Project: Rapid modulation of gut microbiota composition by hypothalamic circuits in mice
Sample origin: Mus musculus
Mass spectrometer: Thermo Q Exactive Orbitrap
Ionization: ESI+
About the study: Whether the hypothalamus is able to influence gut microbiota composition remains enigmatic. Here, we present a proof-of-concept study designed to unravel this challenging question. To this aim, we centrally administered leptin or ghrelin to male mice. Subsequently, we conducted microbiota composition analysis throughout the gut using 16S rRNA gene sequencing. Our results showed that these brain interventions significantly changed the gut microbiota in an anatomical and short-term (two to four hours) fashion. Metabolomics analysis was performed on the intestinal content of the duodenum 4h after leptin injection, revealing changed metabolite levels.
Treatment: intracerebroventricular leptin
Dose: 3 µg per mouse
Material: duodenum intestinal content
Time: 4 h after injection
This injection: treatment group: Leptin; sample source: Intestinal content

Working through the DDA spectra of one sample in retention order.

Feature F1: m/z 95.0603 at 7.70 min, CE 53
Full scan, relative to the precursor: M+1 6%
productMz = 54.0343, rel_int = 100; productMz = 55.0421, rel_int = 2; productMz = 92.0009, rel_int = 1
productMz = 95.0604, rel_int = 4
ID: The ion is C5H7N2+. Confidence 0.97.
Peak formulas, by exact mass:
54.0343: C3H4N+ (C2H3N lost)
95.0604: C5H7N2+ (precursor)

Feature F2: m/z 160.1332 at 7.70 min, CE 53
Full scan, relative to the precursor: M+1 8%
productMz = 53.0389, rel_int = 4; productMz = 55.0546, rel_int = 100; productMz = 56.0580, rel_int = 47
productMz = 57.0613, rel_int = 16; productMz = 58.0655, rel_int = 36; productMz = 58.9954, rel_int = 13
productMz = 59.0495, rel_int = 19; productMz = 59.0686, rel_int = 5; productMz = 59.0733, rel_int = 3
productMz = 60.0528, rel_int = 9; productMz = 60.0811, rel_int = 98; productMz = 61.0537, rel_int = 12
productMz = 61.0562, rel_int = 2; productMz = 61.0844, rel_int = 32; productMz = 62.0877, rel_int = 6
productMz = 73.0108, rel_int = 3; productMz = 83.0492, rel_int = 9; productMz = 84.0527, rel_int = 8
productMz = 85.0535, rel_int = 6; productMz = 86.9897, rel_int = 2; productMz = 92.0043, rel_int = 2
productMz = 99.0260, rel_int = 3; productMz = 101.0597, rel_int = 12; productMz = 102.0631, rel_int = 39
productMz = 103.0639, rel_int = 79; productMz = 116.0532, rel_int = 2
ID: The ion is C8H18NO2+. Confidence 1.00.
Peak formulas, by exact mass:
55.0546: C4H7+ (C4H11NO2 lost)
58.0655: C3H8N+ (C5H10O2 lost)
59.0495: C3H7O+ (C5H11NO lost)
60.0811: C3H10N+ (C5H8O2 lost)
83.0492: C5H7O+ (C3H11NO lost)
101.0597: C5H9O2+ (C3H9N lost)

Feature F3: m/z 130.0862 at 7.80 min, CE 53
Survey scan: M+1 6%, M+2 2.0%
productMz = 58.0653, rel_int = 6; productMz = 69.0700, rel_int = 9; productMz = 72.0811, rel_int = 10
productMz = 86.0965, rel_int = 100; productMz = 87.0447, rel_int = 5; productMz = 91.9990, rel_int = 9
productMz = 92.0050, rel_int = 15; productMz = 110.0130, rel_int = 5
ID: The ion is C6H12NO2+. Confidence 1.00.
Peak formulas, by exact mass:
58.0653: C3H8N+ (C3H4O2 lost)
69.0700: C5H9+ (CH3NO2 lost)
72.0811: C4H10N+ (C2H2O2 lost)
86.0965: C5H12N+ (CO2 lost)
87.0447: C4H7O2+ (C2H5N lost)

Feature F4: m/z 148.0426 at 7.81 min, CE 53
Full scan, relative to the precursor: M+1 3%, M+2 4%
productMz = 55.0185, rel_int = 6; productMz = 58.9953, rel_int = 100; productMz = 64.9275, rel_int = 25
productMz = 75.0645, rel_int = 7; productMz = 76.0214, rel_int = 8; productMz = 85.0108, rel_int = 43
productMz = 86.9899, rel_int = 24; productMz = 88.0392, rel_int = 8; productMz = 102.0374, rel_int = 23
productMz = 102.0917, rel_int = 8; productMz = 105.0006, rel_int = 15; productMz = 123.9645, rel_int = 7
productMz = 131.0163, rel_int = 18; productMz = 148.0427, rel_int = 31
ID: The ion is C5H10NO2S+. Likely class: Carboxylic acids and derivatives. Confidence 1.00.
Peak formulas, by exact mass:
55.0185: C3H3O+ (C2H7NOS lost)
58.9953: C2H3S+ (C3H7NO2 lost)
76.0214: C2H6NS+ (C3H4O2 lost)
85.0108: C4H5S+ (CH5NO2 lost)
86.9899: C3H3OS+ (C2H7NO lost)
88.0392: C3H6NO2+ (C2H4S lost)
102.0374: C4H8NS+ (CH2O2 lost)
105.0006: C3H5O2S+ (C2H5N lost)
131.0163: C5H7O2S+ (NH3 lost)
148.0427: C5H10NO2S+ (precursor)

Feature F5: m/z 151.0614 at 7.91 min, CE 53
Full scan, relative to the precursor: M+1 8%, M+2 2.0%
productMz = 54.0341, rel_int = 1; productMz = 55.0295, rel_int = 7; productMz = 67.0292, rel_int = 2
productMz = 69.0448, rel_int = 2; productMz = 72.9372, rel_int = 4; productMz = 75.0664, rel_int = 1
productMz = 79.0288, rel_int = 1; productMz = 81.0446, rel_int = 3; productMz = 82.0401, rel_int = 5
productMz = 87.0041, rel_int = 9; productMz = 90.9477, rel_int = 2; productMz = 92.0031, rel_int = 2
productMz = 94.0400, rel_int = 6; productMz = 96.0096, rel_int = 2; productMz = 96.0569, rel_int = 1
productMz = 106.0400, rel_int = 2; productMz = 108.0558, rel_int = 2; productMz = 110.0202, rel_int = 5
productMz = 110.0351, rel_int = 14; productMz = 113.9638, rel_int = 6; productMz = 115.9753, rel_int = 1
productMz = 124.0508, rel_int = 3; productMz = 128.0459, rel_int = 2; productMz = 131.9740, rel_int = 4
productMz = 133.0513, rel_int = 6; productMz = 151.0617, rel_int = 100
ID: The ion is C6H7N4O+. Likely class: Imidazopyrimidines. Confidence 1.00.
Peak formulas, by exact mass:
54.0341: C3H4N+ (C3H3N3O lost)
55.0295: C2H3N2+ (C4H4N2O lost)
67.0292: C3H3N2+ (C3H4N2O lost)
69.0448: C3H5N2+ (C3H2N2O lost)
79.0288: C4H3N2+ (C2H4N2O lost)
81.0446: C4H5N2+ (C2H2N2O lost)
82.0401: C3H4N3+ (C3H3NO lost)
94.0400: C4H4N3+ (C2H3NO lost)
106.0400: C5H4N3+ (CH3NO lost)
108.0558: C5H6N3+ (HNCO lost)
110.0351: C4H4N3O+ (C2H3N lost)
124.0508: C5H6N3O+ (HCN lost)
133.0513: C6H5N4+ (H2O lost)
151.0617: C6H7N4O+ (precursor)

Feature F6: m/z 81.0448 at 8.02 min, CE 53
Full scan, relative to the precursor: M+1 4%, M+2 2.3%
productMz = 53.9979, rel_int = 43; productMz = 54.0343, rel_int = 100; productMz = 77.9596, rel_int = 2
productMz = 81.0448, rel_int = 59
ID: Ion C4H5N2+, likely [M+H]+ of C4H4N2; structure open. Confidence 0.95.
Ranked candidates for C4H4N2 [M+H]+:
Pyrimidine, c1cncnc1 (0.37)
Pyrazine, c1cnccn1 (0.17)
Pyridazine, c1ccnnc1 (0.09)
something else (0.37)
Peak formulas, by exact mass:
54.0343: C3H4N+ (HCN lost)
81.0448: C4H5N2+ (precursor)

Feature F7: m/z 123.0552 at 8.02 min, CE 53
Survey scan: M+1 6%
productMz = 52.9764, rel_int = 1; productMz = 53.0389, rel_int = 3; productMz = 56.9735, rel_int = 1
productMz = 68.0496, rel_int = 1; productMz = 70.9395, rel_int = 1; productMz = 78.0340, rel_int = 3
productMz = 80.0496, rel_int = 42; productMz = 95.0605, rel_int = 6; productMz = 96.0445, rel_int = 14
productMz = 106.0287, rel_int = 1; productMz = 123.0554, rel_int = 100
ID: [M+H]+ of Nicotinamide (C6H6N2O); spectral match. NC(=O)c1cccnc1 Stereochemistry is not determined. (Pyridines and derivatives).
Peak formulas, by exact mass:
53.0389: C4H5+ (C2H2N2O lost)
68.0496: C4H6N+ (C2HNO lost)
78.0340: C5H4N+ (CH3NO lost)
80.0496: C5H6N+ (HNCO lost)
96.0445: C5H6NO+ (HCN lost)
106.0287: C6H4NO+ (NH3 lost)
123.0554: C6H7N2O+ (precursor)

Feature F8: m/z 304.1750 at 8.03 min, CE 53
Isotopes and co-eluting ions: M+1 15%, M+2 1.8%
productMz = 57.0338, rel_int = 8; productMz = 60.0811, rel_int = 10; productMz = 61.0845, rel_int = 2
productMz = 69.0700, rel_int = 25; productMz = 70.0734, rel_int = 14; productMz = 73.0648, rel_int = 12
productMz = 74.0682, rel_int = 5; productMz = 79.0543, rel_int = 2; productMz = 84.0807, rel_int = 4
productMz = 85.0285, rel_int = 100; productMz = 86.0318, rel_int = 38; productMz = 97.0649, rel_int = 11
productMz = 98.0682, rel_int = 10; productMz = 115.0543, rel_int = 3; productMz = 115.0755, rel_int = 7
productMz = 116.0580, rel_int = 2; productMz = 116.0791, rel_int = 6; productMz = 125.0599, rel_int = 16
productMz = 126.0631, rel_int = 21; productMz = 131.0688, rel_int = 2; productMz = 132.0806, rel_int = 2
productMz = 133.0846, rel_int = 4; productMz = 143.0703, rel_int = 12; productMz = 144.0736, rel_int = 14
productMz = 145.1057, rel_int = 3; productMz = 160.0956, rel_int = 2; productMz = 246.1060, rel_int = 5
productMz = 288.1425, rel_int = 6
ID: Level 3: CAR 7:1;O2 | C14H25NO6 | [M+H]+. The places of the oxygens and of any double bond are not determined.
Peak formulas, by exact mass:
57.0338: C3H5O+
60.0811: C3H10N+
69.0700: C5H9+
73.0648: C4H9O+
85.0285: C4H5O2+
97.0649: C6H9O+
115.0755: C6H11O2+ (C8H15NO4 lost)
125.0599: C7H9O2+ (C7H17NO4 lost)
143.0703: C7H11O3+ (C7H15NO3 lost)

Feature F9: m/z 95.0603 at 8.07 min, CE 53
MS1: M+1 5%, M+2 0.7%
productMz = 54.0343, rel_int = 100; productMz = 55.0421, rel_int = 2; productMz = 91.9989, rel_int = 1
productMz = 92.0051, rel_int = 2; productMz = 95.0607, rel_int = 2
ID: The ion is C5H7N2+. Confidence 0.98.
Peak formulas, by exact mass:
54.0343: C3H4N+ (C2H3N lost)
95.0607: C5H7N2+ (precursor)

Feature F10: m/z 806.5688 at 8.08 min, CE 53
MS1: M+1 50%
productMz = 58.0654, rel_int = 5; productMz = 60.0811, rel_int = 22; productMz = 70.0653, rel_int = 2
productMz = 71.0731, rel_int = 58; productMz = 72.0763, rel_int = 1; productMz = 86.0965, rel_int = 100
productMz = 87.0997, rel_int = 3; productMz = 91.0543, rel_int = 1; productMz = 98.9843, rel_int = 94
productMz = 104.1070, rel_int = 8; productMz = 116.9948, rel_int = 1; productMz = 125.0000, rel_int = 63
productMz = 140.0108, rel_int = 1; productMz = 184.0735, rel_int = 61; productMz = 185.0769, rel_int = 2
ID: Lipid: PC 38:6 (C46H80NO8P, [M+H]+).
Peak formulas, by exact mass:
58.0654: C3H8N+
60.0811: C3H10N+
86.0965: C5H12N+
98.9843: H4O4P+
104.1070: C5H14NO+
125.0000: C2H6O4P+
184.0735: C5H15NO4P+

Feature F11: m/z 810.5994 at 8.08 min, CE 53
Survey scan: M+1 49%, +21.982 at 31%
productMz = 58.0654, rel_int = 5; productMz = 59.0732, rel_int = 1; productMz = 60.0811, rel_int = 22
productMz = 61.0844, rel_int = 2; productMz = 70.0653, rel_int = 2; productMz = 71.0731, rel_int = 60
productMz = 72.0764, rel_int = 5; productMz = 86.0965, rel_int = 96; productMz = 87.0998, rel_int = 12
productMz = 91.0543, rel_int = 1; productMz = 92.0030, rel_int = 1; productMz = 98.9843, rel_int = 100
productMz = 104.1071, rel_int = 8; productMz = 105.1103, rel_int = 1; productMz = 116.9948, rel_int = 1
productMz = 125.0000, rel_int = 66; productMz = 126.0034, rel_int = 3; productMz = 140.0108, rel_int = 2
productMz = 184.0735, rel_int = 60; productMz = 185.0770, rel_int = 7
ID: Level 3: PC 38:4 | C46H84NO8P | [M+H]+.
Peak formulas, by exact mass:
58.0654: C3H8N+
60.0811: C3H10N+
86.0965: C5H12N+
98.9843: H4O4P+
104.1071: C5H14NO+
125.0000: C2H6O4P+
184.0735: C5H15NO4P+

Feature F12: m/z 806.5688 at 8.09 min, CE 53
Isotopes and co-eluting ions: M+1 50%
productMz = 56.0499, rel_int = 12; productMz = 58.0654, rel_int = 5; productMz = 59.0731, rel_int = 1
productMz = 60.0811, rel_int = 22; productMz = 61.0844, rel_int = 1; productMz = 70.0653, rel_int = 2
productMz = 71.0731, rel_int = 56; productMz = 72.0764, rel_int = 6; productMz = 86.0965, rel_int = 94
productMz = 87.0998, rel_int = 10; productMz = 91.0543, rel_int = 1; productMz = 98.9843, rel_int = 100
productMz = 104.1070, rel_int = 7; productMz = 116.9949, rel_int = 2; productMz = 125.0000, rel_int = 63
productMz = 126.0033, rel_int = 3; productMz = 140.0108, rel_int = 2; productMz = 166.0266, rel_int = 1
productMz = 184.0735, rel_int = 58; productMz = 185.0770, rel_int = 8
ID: Level 3: PC 38:6 | C46H80NO8P | [M+H]+.
Peak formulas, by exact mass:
56.0499: C3H6N+
58.0654: C3H8N+
60.0811: C3H10N+
86.0965: C5H12N+
98.9843: H4O4P+
104.1070: C5H14NO+
125.0000: C2H6O4P+
184.0735: C5H15NO4P+
